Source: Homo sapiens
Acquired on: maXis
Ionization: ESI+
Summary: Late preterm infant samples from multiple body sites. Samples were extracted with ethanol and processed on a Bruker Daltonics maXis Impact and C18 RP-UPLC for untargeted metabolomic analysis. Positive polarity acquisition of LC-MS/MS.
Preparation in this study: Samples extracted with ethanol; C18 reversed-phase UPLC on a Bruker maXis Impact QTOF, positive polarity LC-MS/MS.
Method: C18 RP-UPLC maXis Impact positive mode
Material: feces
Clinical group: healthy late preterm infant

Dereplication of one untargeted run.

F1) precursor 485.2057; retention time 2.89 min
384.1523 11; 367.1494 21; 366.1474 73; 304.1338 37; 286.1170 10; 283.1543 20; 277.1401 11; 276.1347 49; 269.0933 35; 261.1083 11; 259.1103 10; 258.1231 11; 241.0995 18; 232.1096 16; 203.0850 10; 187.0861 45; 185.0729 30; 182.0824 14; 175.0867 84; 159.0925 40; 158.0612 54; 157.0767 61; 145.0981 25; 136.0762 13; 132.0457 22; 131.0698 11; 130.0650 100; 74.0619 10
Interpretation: C24H29N4O7+; most likely C24H28N4O7 as [M+H]+. No structure assigned. (p = 0.97).
Annotated peaks: 130.0650 C9H8N+; 132.0457 C8H6NO+; 136.0762 C8H10NO+; 145.0981 C6H13N2O2+; 157.0767 C10H9N2+; 158.0612 C10H8NO+; 159.0925 C10H11N2+; 175.0867 C10H11N2O+; 182.0824 C9H12NO3+; 185.0729 C11H9N2O+; 187.0861 C11H11N2O+; 203.0850 C16H11+; 232.1096 C12H14N3O2+; 241.0995 C14H13N2O2+; 258.1231 C14H16N3O2+; 259.1103 C14H15N2O3+; 261.1083 C10H17N2O6+; 269.0933 C15H13N2O3+; 276.1347 C14H18N3O3+; 304.1338 C20H18NO2+ (loss of C4H11N3O5); 366.1474 C20H20N3O4+ (loss of C4H9NO3)

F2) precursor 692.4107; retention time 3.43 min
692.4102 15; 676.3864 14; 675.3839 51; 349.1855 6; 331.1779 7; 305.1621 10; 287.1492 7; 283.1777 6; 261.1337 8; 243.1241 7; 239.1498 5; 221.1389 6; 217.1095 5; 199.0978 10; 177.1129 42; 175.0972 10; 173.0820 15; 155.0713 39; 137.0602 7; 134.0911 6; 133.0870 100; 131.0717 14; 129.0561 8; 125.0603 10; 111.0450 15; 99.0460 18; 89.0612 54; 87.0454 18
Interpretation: C30H62NO16+; most likely C30H58O16 as [M+NH4]+. No structure assigned. (p = 0.92).
Annotated peaks: 87.0454 C4H7O2+; 89.0612 C4H9O2+; 111.0450 C6H7O2+; 125.0603 C7H9O2+; 129.0561 C6H9O3+; 131.0717 C6H11O3+; 133.0870 C6H13O3+; 137.0602 C8H9O2+; 155.0713 C8H11O3+; 173.0820 C8H13O4+; 175.0972 C8H15O4+; 177.1129 C8H17O4+; 199.0978 C10H15O4+; 217.1095 C10H17O5+; 221.1389 C10H21O5+; 239.1498 C10H23O6+; 243.1241 C12H19O5+; 261.1337 C12H21O6+; 283.1777 C12H27O7+; 287.1492 C14H23O6+; 305.1621 C14H25O7+; 331.1779 C16H27O7+; 349.1855 C16H29O8+; 675.3839 C30H59O16+ (loss of NH3); 692.4102 C30H62NO16+ precursor
Candidates for C30H58O16 [M+NH4]+, with the chance of each: OCCOCCOCCOCCOCCOCCOC1COC2C(OCCOCCOCCOCCOCCOCCO)COC12 (in silico) 8%; O=C(O)CCCCC(=O)OCCOCCOCCOCCOCCOCCOCCOCCOCCOCCOCCOCCO 4%; O=C(CCCCC(=O)OCCOCCOCCOCCOCCOCCO)OCCOCCOCCOCCOCCOCCO (in silico) 3%; other 85%

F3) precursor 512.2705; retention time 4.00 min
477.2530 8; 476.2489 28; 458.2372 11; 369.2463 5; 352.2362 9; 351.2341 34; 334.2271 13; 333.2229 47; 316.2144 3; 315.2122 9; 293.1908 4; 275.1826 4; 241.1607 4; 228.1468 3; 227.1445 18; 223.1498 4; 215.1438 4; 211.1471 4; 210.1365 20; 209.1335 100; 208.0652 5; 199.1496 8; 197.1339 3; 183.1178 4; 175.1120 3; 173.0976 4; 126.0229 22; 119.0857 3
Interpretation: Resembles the [M+H-H2O]+ spectrum of Taurocholic acid (CC(CCC(=O)NCCS(=O)(=O)O)C1CCC2C3C(O)CC4CC(O)CCC4(C)C3CC(O)C12C, m/z 498.2884); the precursor differs by +O -H2. Ion formula C26H42NO7S+. The formula is firmer than the structure.
Annotated peaks: 119.0857 C9H11+; 126.0229 C2H8NO3S+; 173.0976 C12H13O+; 175.1120 C12H15O+; 183.1178 C14H15+; 197.1339 C15H17+; 199.1496 C15H19+; 208.0652 C7H14NO4S+; 209.1335 C16H17+; 215.1438 C15H19O+; 223.1498 C17H19+; 227.1445 C16H19O+; 241.1607 C17H21O+; 333.2229 C24H29O+ (loss of C2H13NO6S); 476.2489 C26H38NO5S+ (loss of 2 H2O)

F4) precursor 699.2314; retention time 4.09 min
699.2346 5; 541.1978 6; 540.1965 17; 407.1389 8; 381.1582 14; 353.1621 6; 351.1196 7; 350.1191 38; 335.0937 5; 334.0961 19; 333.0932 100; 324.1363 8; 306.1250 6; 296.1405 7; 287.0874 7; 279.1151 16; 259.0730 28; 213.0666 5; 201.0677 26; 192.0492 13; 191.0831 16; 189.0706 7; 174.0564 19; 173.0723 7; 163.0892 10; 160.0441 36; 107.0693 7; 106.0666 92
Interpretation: The ion is C32H39N6O8S2+. Class: Peptidomimetics. (p = 0.99).
Annotated peaks: 106.0666 C7H8N+; 160.0441 C6H10NO2S+; 173.0723 C10H9N2O+; 174.0564 C10H8NO2+; 191.0831 C10H11N2O2+; 192.0492 C10H10NOS+; 699.2346 C32H39N6O8S2+ precursor

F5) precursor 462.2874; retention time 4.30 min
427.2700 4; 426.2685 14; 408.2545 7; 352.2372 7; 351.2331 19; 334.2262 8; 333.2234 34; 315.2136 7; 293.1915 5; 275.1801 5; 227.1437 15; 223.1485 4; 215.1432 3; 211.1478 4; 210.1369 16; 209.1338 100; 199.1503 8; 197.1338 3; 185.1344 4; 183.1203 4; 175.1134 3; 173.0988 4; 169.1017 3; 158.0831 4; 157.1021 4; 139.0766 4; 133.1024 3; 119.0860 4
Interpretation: C26H40NO6+; most likely C26H39NO6 as [M+H]+. No structure assigned. Class: Steroids and steroid derivatives. (p = 0.77).
Annotated peaks: 157.1021 C12H13+; 158.0831 C7H12NO3+; 185.1344 C14H17+; 199.1503 C15H19+; 209.1338 C16H17+; 211.1478 C16H19+; 227.1437 C16H19O+; 315.2136 C24H27+ (loss of C2H13NO6); 333.2234 C24H29O+ (loss of C2H11NO5); 351.2331 C24H31O2+ (loss of C2H9NO4); 408.2545 C26H34NO3+ (loss of 3 H2O); 426.2685 C26H36NO4+ (loss of 2 H2O)
Candidates for C26H39NO6 [M+H]+, with the chance of each: CC(CCC(=O)NCC(=O)O)C1CCC2C3C(O)CC4=CC(=O)CCC4(C)C3CC(O)C12C (in silico) 10%; other 90%

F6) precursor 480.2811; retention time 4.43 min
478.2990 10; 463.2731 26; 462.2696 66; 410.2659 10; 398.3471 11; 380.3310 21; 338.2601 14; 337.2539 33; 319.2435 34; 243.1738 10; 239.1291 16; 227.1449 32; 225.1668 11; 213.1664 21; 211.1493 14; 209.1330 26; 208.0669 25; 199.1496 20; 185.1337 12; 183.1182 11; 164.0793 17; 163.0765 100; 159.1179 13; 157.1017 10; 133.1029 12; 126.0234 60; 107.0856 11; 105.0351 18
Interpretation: The ion is C26H42NO5S+. Class: Steroids and steroid derivatives. (p = 0.97).
Annotated peaks: 105.0351 C7H5O+; 107.0856 C8H11+; 126.0234 C2H8NO3S+; 133.1029 C10H13+; 157.1017 C12H13+; 159.1179 C12H15+; 163.0765 C10H11O2+; 183.1182 C14H15+; 185.1337 C14H17+; 199.1496 C15H19+; 209.1330 C16H17+; 211.1493 C16H19+; 225.1668 C14H25S+; 227.1449 C16H19O+; 239.1291 C13H19O4+; 243.1738 C17H23O+; 319.2435 C24H31+ (loss of C2H11NO5S); 337.2539 C24H33O+ (loss of C2H9NO4S); 462.2696 C26H40NO4S+ (loss of H2O)

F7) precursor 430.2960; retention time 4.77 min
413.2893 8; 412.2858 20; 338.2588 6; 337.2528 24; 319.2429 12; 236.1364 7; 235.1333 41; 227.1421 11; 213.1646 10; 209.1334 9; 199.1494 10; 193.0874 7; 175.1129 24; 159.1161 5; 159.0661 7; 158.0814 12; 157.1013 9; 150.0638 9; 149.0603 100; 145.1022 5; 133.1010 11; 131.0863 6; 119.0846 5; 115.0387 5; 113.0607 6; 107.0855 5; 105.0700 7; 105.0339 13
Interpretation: The ion is C26H40NO4+. Class: Steroids and steroid derivatives. (p = 0.99).
Annotated peaks: 105.0339 C7H5O+; 105.0700 C8H9+; 107.0855 C8H11+; 113.0607 C6H9O2+; 115.0387 C5H7O3+; 131.0863 C10H11+; 133.1010 C10H13+; 145.1022 C11H13+; 149.0603 C9H9O2+; 157.1013 C12H13+; 158.0814 C7H12NO3+; 159.0661 C7H11O4+; 159.1161 C12H15+; 175.1129 C12H15O+; 193.0874 C11H13O3+; 199.1494 C15H19+; 209.1334 C16H17+; 213.1646 C16H21+; 227.1421 C16H19O+; 235.1333 C14H19O3+ (loss of C12H21NO); 319.2429 C24H31+ (loss of C2H9NO4); 337.2528 C24H33O+ (loss of C2H7NO3); 412.2858 C26H38NO3+ (loss of H2O)
